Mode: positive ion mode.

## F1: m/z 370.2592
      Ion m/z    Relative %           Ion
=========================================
      370.258           100 C20H36NO5+ precursor
      352.238            10
      335.221            77 C20H31O4+ (H2O + NH3 lost)
      317.210            95 C20H29O3+ (2 H2O + NH3 lost)
      299.200            72 C20H27O2+ (H9NO3 lost)
      281.189            20 C20H25O+ (H11NO4 lost)
      271.206            12 C19H27O+ (CH9NO4 lost)
      233.152            26
      173.131            10 C13H17+ (C7H19NO5 lost)
      131.085            15     C10H11+
What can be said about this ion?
C20H36NO5+; most likely C20H32O5 as [M+NH4]+. No structure assigned. Likely class: Fatty Acyls. Retention time: 28 s.
Possible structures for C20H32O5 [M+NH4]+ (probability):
Prostaglandin E2, CCCCCC(O)C=CC1C(O)CC(=O)C1CC=CCCCC(=O)O (0.30)
PGI2, CCCCCC(O)C=CC1C(O)CC2OC(=CCCCC(=O)O)CC21 (0.12)
CCCCCC=CCC1C(=O)CC(O)C1C=CC(O)CCCC(=O)O (0.05)
CCCCCC1C(O)CC(=O)C1C=CC(O)CC=CCCCC(=O)O (0.05)
Thromboxane A2, CCCCCC(O)C=CC1OC2CC(O2)C1CC=CCCCC(=O)O (0.04)
other (0.44)

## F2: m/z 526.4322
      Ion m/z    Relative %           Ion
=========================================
      526.431           100 C27H60NO8+ precursor
      509.402            17 C27H57O8+ (NH3 lost)
      509.186            36
      453.124            11
      397.060             3
      327.201            41 C14H31O8+ (C13H29N lost)
      223.053             4
      177.112             5
      133.085            10
       89.060             5
Which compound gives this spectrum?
C27H60NO8+; most likely C27H56O8 as [M+NH4]+. No structure assigned. Likely class: Organooxygen compounds. Retention time: 124 s.

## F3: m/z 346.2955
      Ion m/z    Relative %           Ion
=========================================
      346.296            15 C19H40NO4+ precursor
      329.271            15
      199.168           100 C12H23O2+ (C7H17NO2 lost)
      113.096             4     C7H13O+
What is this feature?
C19H40NO4+; most likely C19H36O4 as [M+NH4]+. No structure assigned. Retention time: 182 s.
Possible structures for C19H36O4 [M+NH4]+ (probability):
(3-heptanoyloxy-2,2-dimethylpropyl) heptanoate, CCCCCCC(=O)OCC(C)(C)COC(=O)CCCCCC (0.28)
4-heptanoyloxypentan-2-yl heptanoate, CCCCCCC(=O)OC(C)CC(C)OC(=O)CCCCCC (0.06)
5-heptanoyloxypentyl heptanoate, CCCCCCC(=O)OCCCCCOC(=O)CCCCCC (0.04)
other (0.62)

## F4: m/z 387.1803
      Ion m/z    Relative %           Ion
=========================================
      387.181           100 C22H27O6+ precursor
      281.103             4 C14H17O6+ (C8H10 lost)
      267.123             5 C14H19O5+ (C8H8O lost)
      121.065            10      C8H9O+
      105.070            94       C8H9+
Best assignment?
C22H27O6+; most likely C22H26O6 as [M+H]+. No structure assigned. Retention time: 28 s.
Possible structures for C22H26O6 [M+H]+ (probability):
Cc1ccc(C2OC3COC(c4ccc(C)cc4)OC3C(C(O)CO)O2)cc1 (0.51)
Cc1ccc(C2OCC(C3OC(c4ccc(C)cc4)OC3C(O)CO)O2)cc1 (0.05)
Cc1ccc(C2OCC(C(O)C(O)C3COC(c4ccc(C)cc4)O3)O2)cc1 (0.04)
other (0.40)

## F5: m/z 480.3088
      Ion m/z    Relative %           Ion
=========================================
      462.297            35 C23H45NO6P+ (H2O lost)
      419.254             5 C21H40O6P+ (C2H7NO lost)
      339.290           100 C21H39O3+ (C2H8NO4P lost)
      308.296             8 C20H38NO+ (C3H9O6P lost)
Identity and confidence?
Level 3: LPE 18:1 | C23H46NO7P | [M+H]+. Retention time: 112 s.

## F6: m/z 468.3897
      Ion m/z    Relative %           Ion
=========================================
      468.391           100 C24H54NO7+ precursor
      451.365            27 C24H51O7+ (NH3 lost)
      283.176            73 C12H27O7+ (C12H27N lost)
      177.112             9
      133.086            15
       89.061            10
Best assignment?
C24H54NO7+; most likely C24H50O7 as [M+NH4]+. No structure assigned. Retention time: 96 s.
Possible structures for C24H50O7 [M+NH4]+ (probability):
Hexaethylene glycol monododecyl ether, CCCCCCCCCCCCOCCOCCOCCOCCOCCOCCO (0.45)
CCCCCCCCCCC(C)OCCOCCOCCOCCOCCOCCO (in silico) (0.04)
CCCCCCCC(CCCC)OCCOCCOCCOCCOCCOCCO (0.03)
other (0.48)

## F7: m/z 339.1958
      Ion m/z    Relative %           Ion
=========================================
      339.198            13 C22H27O3+ precursor
      189.127           100 C13H17O+ (C9H10O2 lost)
      133.064            43      C9H9O+
What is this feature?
Ion formula C22H27O3+; adduct and structure open. Retention time: 91 s.

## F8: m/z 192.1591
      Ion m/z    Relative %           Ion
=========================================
      192.159           100 C9H22NO3+ precursor
      174.149            41 C9H20NO2+ (H2O lost)
      156.138            12 C9H18NO+ (2 H2O lost)
      116.109             4
       98.097            12
       59.052             3
Annotation?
Triisopropanolamine, C9H21NO3, [M+H]+, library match (level 2). SMILES CC(O)CN(CC(C)O)CC(C)O. Retention time: 27 s.

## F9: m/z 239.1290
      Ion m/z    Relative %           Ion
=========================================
      239.131            24
      163.075           100 C10H11O2+ (C3H8O2 lost)
      105.034            45 C7H5O+ (C6H14O3 lost)
       77.039            10 C6H5+ (C7H14O4 lost)
       59.052            10
What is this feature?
C13H19O4+; most likely C13H18O4 as [M+H]+. No structure assigned. Likely class: Benzene and substituted derivatives. Retention time: 32 s.
Possible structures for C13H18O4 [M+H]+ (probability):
1-(2-hydroxypropoxy)propan-2-yl benzoate, CC(O)COCC(C)OC(=O)c1ccccc1 (0.30)
3-(3-hydroxypropoxy)propyl benzoate, O=C(OCCCOCCCO)c1ccccc1 (0.12)
2-(2-hydroxypropoxy)propyl benzoate, CC(O)COC(C)COC(=O)c1ccccc1 (0.06)
1-(1-hydroxypropan-2-yloxy)propan-2-yl benzoate, CC(CO)OCC(C)OC(=O)c1ccccc1 (0.06)
2-(1-hydroxypropan-2-yloxy)propyl benzoate, CC(CO)OC(C)COC(=O)c1ccccc1 (0.03)
other (0.43)

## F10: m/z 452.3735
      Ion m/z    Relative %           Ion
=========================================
      452.376            44 C27H50NO4+ precursor
      435.346           100 C27H47O4+ (NH3 lost)
      417.334            18 C27H45O3+ (H2O + NH3 lost)
      361.314             4
      343.298            39 C24H39O+ (C3H11NO3 lost)
      325.291             6
      121.101             4      C9H13+
Best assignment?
Ion formula C27H50NO4+; adduct and structure open. Likely class: Glycerolipids. Retention time: 215 s.

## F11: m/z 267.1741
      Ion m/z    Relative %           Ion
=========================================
      267.172            62 C12H28O4P+ precursor
      211.109            25 C8H20O4P+ from *OP(=O)(OCCCC)OCCCC
      155.046            25 C4H12O4P+ (C8H16 lost)
       98.984           100 H4O4P+ (C12H24 lost)
       80.974             6 H2O3P+ (C12H26O lost)
What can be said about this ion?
Tributyl phosphate, CCCCOP(=O)(OCCCC)OCCCC; C12H27O4P, [M+H]+. No standard was run. Retention time: 65 s.
Possible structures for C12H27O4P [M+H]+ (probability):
Tributyl phosphate, CCCCOP(=O)(OCCCC)OCCCC (0.91)
other (0.09)

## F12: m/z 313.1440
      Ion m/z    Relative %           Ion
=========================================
      313.144            37 C19H21O4+ precursor
      239.070             4 C15H11O3+ (C4H10O lost)
      205.085            29 C12H13O3+ (C7H8O lost)
      149.023           100 C8H5O3+ (C11H16O lost)
       91.054            75       C7H7+
What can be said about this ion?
Ion formula C19H21O4+; adduct and structure open. Retention time: 60 s.

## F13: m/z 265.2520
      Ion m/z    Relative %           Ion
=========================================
      265.251           100 C18H33O+ precursor
      247.242            19 C18H31+ (H2O lost)
      149.132             4 C11H17+ (C7H16O lost)
      149.025            16
      135.116             7 C10H15+ (C8H18O lost)
      121.101             6 C9H13+ (C9H20O lost)
      109.100             3 C8H13+ (C10H20O lost)
       95.084             3
       81.070             3 C6H9+ (C12H24O lost)
       69.071             4
Best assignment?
Ion formula C18H33O+; adduct and structure open. Possibly formed in the source. Retention time: 166 s.

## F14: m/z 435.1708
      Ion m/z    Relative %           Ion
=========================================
      435.168           100 C19H33O7P2+ precursor
      417.161             3 C19H31O6P2+ (H2O lost)
      379.106            11 C15H25O7P2+ (C4H8 lost)
      229.001            53  C5H11O6P2+
      183.041            21
      165.030            15
      159.020             3    C6H8O3P+
      147.020             6    C5H8O3P+
      117.010             8
Which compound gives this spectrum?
C19H33O7P2+; most likely C19H32O7P2 as [M+H]+. No structure assigned. Likely class: Benzene and substituted derivatives. Retention time: 111 s.
Possible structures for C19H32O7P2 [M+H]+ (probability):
CC(C)(C)c1ccc(OP2OCC(CO)(COP(O)O)CO2)c(C(C)(C)C)c1 (in silico) (0.20)
other (0.80)

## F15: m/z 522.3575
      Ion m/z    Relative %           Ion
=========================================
      522.354           100 C26H53NO7P+ precursor
      504.345            13 C26H51NO6P+ (H2O lost)
      184.073            65  C5H15NO4P+
      124.999             3    C2H6O4P+
      104.107             4    C5H14NO+
What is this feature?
[M+H]+ of LPC 18:1, C26H52NO7P (rule-based lipid annotation). The chain is known only by its carbons and double bonds. Retention time: 100 s.

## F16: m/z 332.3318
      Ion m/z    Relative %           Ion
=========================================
      332.331           100 C23H42N+ precursor
      240.269            25 C16H34N+ (C7H8 lost)
       91.055            11       C7H7+
       58.068             3
Which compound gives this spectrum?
Benzyl-dimethyl-tetradecylammonium, CCCCCCCCCCCCCC[N+](C)(C)Cc1ccccc1 or a close isomer (C23H42N, [M]+). Retention time: 78 s.
Possible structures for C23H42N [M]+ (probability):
Benzyl-dimethyl-tetradecylammonium, CCCCCCCCCCCCCC[N+](C)(C)Cc1ccccc1 (0.97)
other (0.03)

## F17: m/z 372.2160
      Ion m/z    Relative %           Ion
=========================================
      372.216            44 C22H30NO4+ precursor
      355.193            24
      355.104            15
      323.260            16
      309.184            15 C21H25O2+ (CH5NO2 lost)
      283.263            36
      205.121            19 C13H17O2+ (C9H13NO2 lost)
      159.116           100     C12H15+
      144.092            10
      133.064            36      C9H9O+
Which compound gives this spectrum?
Ion formula C22H30NO4+; adduct and structure open. Retention time: 93 s.

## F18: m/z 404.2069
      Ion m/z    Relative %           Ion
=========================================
      404.207            43 C22H30NO6+ precursor
      387.180           100 C22H27O6+ (NH3 lost)
      369.170            13 C22H25O5+ (H2O + NH3 lost)
      281.101            11 C14H17O6+ (C8H13N lost)
      267.123            43 C14H19O5+ (C8H11NO lost)
      147.065            18    C6H11O4+
      129.054            13     C6H9O3+
      121.065            75      C8H9O+
      105.070            88       C8H9+
       93.071            10       C7H9+
Annotation?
C22H30NO6+; most likely C22H26O6 as [M+NH4]+. No structure assigned. Retention time: 29 s.
Possible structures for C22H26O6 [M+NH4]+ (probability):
Cc1ccc(C2OC3COC(c4ccc(C)cc4)OC3C(C(O)CO)O2)cc1 (0.47)
Cc1cccc(C2OC3COC(c4cccc(C)c4)OC3C(C(O)CO)O2)c1 (0.06)
Cc1ccccc1C1OC2COC(c3ccccc3C)OC2C(C(O)CO)O1 (0.05)
Cc1ccc(C2OCC(C3OC(c4ccc(C)cc4)OC3C(O)CO)O2)cc1 (0.04)
other (0.38)

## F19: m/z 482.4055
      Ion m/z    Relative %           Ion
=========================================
      482.405           100 C25H56NO7+ precursor
      465.380            28 C25H53O7+ (NH3 lost)
      283.176            82 C12H27O7+ (C13H29N lost)
      177.112            10
      133.086            17
       89.061            10
Identity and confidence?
C25H56NO7+; most likely C25H52O7 as [M+NH4]+. No structure assigned. Likely class: Organooxygen compounds. Retention time: 119 s.
Possible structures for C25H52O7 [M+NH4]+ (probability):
CCCCCCCCCCCCCOCCOCCOCCOCCOCCOCCO (0.22)
CCCCCCCCCCCC(C)OCCOCCOCCOCCOCCOCCO (in silico) (0.10)
other (0.68)

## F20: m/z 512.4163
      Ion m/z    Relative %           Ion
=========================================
      512.416           100 C26H58NO8+ precursor
      495.391            14 C26H55O8+ (NH3 lost)
      327.203            52 C14H31O8+ (C12H27N lost)
      184.073             3
      177.113             6    C8H17O4+
      133.086            12    C6H13O3+
       89.061             6     C4H9O2+
What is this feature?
C26H58NO8+; most likely C26H54O8 as [M+NH4]+. No structure assigned. Retention time: 97 s.
Possible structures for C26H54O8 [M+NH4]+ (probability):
Dodecylheptaglycol, CCCCCCCCCCCCOCCOCCOCCOCCOCCOCCOCCO (0.14)
CCCCCCCCCCC(C)OCCOCCOCCOCCOCCOCCOCCO (in silico) (0.07)
CCCCCCCC(CCCC)OCCOCCOCCOCCOCCOCCOCCO (0.06)
other (0.73)

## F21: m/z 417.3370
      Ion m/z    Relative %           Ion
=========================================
      417.336           100 C27H45O3+ precursor
      400.255             8
      400.207             2
      399.326             6 C27H43O2+ (H2O lost)
      381.316            18 C27H41O+ (2 H2O lost)
      335.126             4
      269.192             3
      120.088             2
      119.086             4      C9H11+
       59.063             3
Which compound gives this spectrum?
Ion formula C27H45O3+; adduct and structure open. Likely class: Steroids and steroid derivatives. Retention time: 70 s.
Possible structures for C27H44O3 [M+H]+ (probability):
CC(C)C(O)CCC(C)C1CC(=O)C2=C3CCC4CC(O)CCC4(C)C3CCC21C (0.17)
CC(C)CCCC(C)(O)C1CCC2C3CCC4=CC(=O)CCC4(C)C3C(O)CC21C (0.11)
2,22,25-trideoxyecdysone, CC(C)CCCC(C)C1CCC2(O)C3=CC(=O)C4CC(O)CCC4(C)C3CCC12C (0.05)
7-keto-25-hydroxycholesterol, CC(CCCC(C)(C)O)C1CCC2C3C(=O)C=C4CC(O)CCC4(C)C3CCC12C (0.04)
3beta,26-dihydroxycholest-5-en-7-one, CC(CO)CCCC(C)C1CCC2C3C(=O)C=C4CC(O)CCC4(C)C3CCC12C (0.03)
other (0.60)

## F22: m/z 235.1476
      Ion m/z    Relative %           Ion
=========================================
      220.123           100    C17H16+•
      219.126            13
      218.122             6
      205.100            38
      179.106            35
      123.045             5
       57.071             6
Which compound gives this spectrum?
Ion formula C18H19+; adduct and structure open. Possibly formed in the source. Retention time: 110 s.

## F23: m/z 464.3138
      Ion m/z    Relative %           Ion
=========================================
      464.314           100 C23H47NO6P+ precursor
      447.311             3
      446.305            13 C23H45NO5P+ (H2O lost)
      390.278             3 C20H41NO4P+ (C3H6O2 lost)
      310.310            14 C20H40NO+ (C3H7O5P lost)
      303.231             4 C20H31O2+ (C3H16NO4P lost)
      292.301            22 C20H38N+ (C3H9O6P lost)
      171.137             2   C10H19O2+
       88.112             2     C5H14N+
Which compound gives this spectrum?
Lipid LPE O-18:2 (C23H46NO6P, [M+H]+); chains and positions are not fixed. Retention time: 126 s.

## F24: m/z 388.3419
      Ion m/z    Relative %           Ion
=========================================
      388.341            20 C22H46NO4+ precursor
      371.316           100 C22H43O4+ (NH3 lost)
      259.190            27 C14H27O4+ (C8H19N lost)
      241.180            19
      147.065            19    C6H11O4+
      129.054            64     C6H9O3+
      111.045            22     C6H7O2+
      101.060            12     C5H9O2+
Identity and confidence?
Ion formula C22H46NO4+; adduct and structure open. Likely class: Fatty Acyls. Retention time: 202 s.

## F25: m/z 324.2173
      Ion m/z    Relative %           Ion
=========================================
      307.177            35
      289.168            29
      279.159           100 C16H23O4+ (C2H7N lost)
      264.170            11
      242.244            11
      223.100            23
      222.108            10
      205.085            27
      149.022            88 C8H5O3+ (C10H25NO lost)
      139.086            16
What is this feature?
Ion formula C18H30NO4+; adduct and structure open. Retention time: 189 s.

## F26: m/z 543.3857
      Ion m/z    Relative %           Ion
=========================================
      543.381            96 C29H55N2O5S+ precursor
      525.372            54 C29H53N2O4S+ (H2O lost)
      413.320           100 C23H45N2O2S+ (C6H10O3 lost)
      336.288            20  C21H38NO2+
      294.277             5   C19H36NO+
      149.073             8
       59.063             4
Identity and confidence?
C29H55N2O5S+; most likely C29H54N2O5S as [M+H]+. No structure assigned. Likely class: Fatty Acyls. Retention time: 194 s.
Possible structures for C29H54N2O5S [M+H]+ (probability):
CCCCCCCCC=CCCCCCCCC(=O)SCCNC(=O)CCNC(=O)C(O)C(C)(C)CO (in silico) (0.17)
other (0.83)

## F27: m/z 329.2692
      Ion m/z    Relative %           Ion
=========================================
      329.266           100 C19H37O4+ precursor
      313.144             7
      311.256            60 C19H35O3+ (H2O lost)
      255.231            14 C16H31O2+ (C3H6O2 lost)
      237.222            48 C16H29O+ (C3H8O3 lost)
      219.210            30 C16H27+ (C3H10O4 lost)
      137.132             6 C10H17+ (C9H20O4 lost)
      135.117            13 C10H15+ (C9H22O4 lost)
      121.102            10      C9H13+
       91.055             5       C7H7+
Annotation?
Ion formula C19H37O4+; adduct and structure open. Likely class: Glycerolipids. Retention time: 116 s.

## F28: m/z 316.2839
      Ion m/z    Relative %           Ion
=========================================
      316.286            13 C18H38NO3+ precursor
      299.259            43 C18H35O3+ (NH3 lost)
      281.248           100 C18H33O2+ (H2O + NH3 lost)
      263.237            21 C18H31O+ (2 H2O + NH3 lost)
      253.253             5 C17H33O+ (CH5NO2 lost)
      245.226            12 C18H29+ (H9NO3 lost)
      235.242             4 C17H31+ (CH7NO3 lost)
       95.086             5      C7H11+
       81.071             4
What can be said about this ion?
C18H38NO3+; most likely C18H34O3 as [M+NH4]+. No structure assigned. Likely class: Fatty Acyls. Retention time: 68 s.
Possible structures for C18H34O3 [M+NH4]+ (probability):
10-Oxooctadecanoic acid, CCCCCCCCC(=O)CCCCCCCCC(=O)O (0.19)
FA 18:1+1O, CCCCCCCCC1OC1CCCCCCCC(=O)O (0.13)
9-Oxooctadecanoic acid, CCCCCCCCCC(=O)CCCCCCCC(=O)O (0.10)
8-oxo-octadecanoic acid, CCCCCCCCCCC(=O)CCCCCCC(=O)O (0.03)
12-Oxooctadecanoic acid, CCCCCCC(=O)CCCCCCCCCCC(=O)O (0.03)
other (0.52)

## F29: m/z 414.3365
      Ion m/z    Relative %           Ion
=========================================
      414.335            78 C27H44NO2+ precursor
      397.310           100 C27H41O2+ (NH3 lost)
      397.200            19
      379.300            22 C27H39O+ (H2O + NH3 lost)
      283.242            17 C21H31+ (C6H13NO2 lost)
      271.205             7 C19H27O+ (C8H17NO lost)
      253.196            25 C19H25+ (C8H19NO2 lost)
      215.180             4 C16H23+ (C11H21NO2 lost)
      133.064             4      C9H9O+
      119.085             8      C9H11+
What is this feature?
Ion formula C27H44NO2+; adduct and structure open. Retention time: 83 s.

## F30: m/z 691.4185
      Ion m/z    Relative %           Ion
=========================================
      691.418            36 C40H60NaO8+ precursor
      413.266           100
      301.140            32 C16H22NaO4+
What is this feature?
Ion formula C40H60NaO8+; adduct and structure open. Retention time: 211 s.

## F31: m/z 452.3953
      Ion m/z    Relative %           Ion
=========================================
      452.394            94 C24H54NO6+ precursor
      435.368            51 C24H51O6+ (NH3 lost)
      239.149           100   C10H23O6+
      177.111             6
      133.085            23
       89.060            14
Which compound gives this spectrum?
C24H54NO6+; most likely C24H50O6 as [M+NH4]+. No structure assigned. Likely class: Organooxygen compounds. Retention time: 152 s.
Possible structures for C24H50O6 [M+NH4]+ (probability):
CCCCCCCCCCCCCCOCCOCCOCCOCCOCCO (0.43)
CCCCCCCCCCCCC(C)OCCOCCOCCOCCOCCO (in silico) (0.05)
other (0.52)

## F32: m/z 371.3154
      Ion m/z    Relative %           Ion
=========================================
      371.315           100 C22H43O4+ precursor
      259.190            27 C14H27O4+ (C8H16 lost)
      241.181            23 C14H25O3+ (C8H18O lost)
      147.064            22    C6H11O4+
      129.054            81     C6H9O3+
      111.044            29     C6H7O2+
      101.060            19     C5H9O2+
       83.050             5      C5H7O+
       71.087             4
       59.063             6
Best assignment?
Ion formula C22H43O4+; adduct and structure open. Likely class: Fatty Acyls. Retention time: 200 s.

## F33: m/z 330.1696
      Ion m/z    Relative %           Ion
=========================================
      313.143            65 C19H21O4+ (NH3 lost)
      239.069             7
      205.086            38 C12H13O3+ (C7H11NO lost)
      149.023           100 C8H5O3+ (C11H19NO lost)
       91.054            66       C7H7+
What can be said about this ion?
Benzyl butyl phthalate, CCCCOC(=O)c1ccccc1C(=O)OCc1ccccc1 or a close isomer (C19H20O4, [M+NH4]+). Likely class: Benzene and substituted derivatives. Retention time: 61 s.
Possible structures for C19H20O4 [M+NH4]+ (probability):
Benzyl butyl phthalate, CCCCOC(=O)c1ccccc1C(=O)OCc1ccccc1 (0.99)
other (0.01)

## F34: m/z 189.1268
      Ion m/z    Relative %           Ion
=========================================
      189.127            81 C13H17O+ precursor
      133.064           100 C9H9O+ (C4H8 lost)
      105.069            27 C8H9+ (C5H8O lost)
      103.054             7 C8H7+ (C5H10O lost)
       79.055             6 C6H7+ (C7H10O lost)
       77.038             6 C6H5+ (C7H12O lost)
What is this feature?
Ion formula C13H17O+; adduct and structure open. Retention time: 90 s.
Possible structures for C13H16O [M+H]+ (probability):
1-(4-ethylphenyl)-3-methylbut-2-en-1-one, CCc1ccc(C(=O)C=C(C)C)cc1 (0.12)
other (0.88)

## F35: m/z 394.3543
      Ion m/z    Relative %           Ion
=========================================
      394.352            53 C21H48NO5+ precursor
      377.326            76 C21H45O5+ (NH3 lost)
      195.122           100 C8H19O5+ (C13H29N lost)
      177.111             7
      133.085            19
       89.060            17
Annotation?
C21H48NO5+; most likely C21H44O5 as [M+NH4]+. No structure assigned. Likely class: Organooxygen compounds. Retention time: 129 s.
Possible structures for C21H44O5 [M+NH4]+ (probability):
2-[2-[2-(2-tridecoxyethoxy)ethoxy]ethoxy]ethanol, CCCCCCCCCCCCCOCCOCCOCCOCCO (0.26)
2-[2-[2-[2-(11-methyldodecoxy)ethoxy]ethoxy]ethoxy]ethanol, CC(C)CCCCCCCCCCOCCOCCOCCOCCO (0.03)
other (0.71)

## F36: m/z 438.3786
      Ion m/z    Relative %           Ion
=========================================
      438.377            59 C23H52NO6+ precursor
      421.353            51 C23H49O6+ (NH3 lost)
      420.288            10
      284.294            10
      266.284            21
      239.149           100 C10H23O6+ (C13H29N lost)
      177.112             7
      133.086            24
       89.060            14
Identity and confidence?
C23H52NO6+; most likely C23H48O6 as [M+NH4]+. No structure assigned. Likely class: Organooxygen compounds. Retention time: 124 s.
Possible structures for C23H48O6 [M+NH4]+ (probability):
2-[2-[2-[2-(2-tridecoxyethoxy)ethoxy]ethoxy]ethoxy]ethanol, CCCCCCCCCCCCCOCCOCCOCCOCCOCCO (0.20)
CCCCCCCCCCCC(C)OCCOCCOCCOCCOCCO (in silico) (0.08)
CC(C)CC(C)CCCC(C)CCOCCOCCOCCOCCOCCO (0.03)
other (0.69)

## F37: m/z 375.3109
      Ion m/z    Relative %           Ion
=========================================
      375.313            49 C21H43O5+ precursor
      358.303             5
      357.300           100 C21H41O4+ (H2O lost)
      315.229             5
       71.052             6
Annotation?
C21H43O5+; most likely C21H42O5 as [M+H]+. No structure assigned. Retention time: 154 s.
Possible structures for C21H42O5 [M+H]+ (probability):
[3-hydroxy-2,2-bis(hydroxymethyl)propyl] hexadecanoate, CCCCCCCCCCCCCCCC(=O)OCC(CO)(CO)CO (0.20)
other (0.80)

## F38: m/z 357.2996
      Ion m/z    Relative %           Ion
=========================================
      357.300           100 C21H41O4+ precursor
      339.290           100 C21H39O3+ (H2O lost)
      283.264            16 C18H35O2+ (C3H6O2 lost)
      265.253            80 C18H33O+ (C3H8O3 lost)
      247.241            44 C18H31+ (C3H10O4 lost)
      149.133             8     C11H17+
      135.116            14     C10H15+
      121.101            14      C9H13+
       95.086             6      C7H11+
       81.070             5       C6H9+
Identity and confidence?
MG 18:1, C21H40O4, [M+H]+ (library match). Retention time: 167 s.

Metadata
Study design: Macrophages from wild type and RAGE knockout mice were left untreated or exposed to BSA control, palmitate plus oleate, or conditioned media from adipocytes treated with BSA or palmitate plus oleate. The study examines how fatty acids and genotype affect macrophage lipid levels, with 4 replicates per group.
Run type: pooled QC
Method: QTOF positive mode
Title: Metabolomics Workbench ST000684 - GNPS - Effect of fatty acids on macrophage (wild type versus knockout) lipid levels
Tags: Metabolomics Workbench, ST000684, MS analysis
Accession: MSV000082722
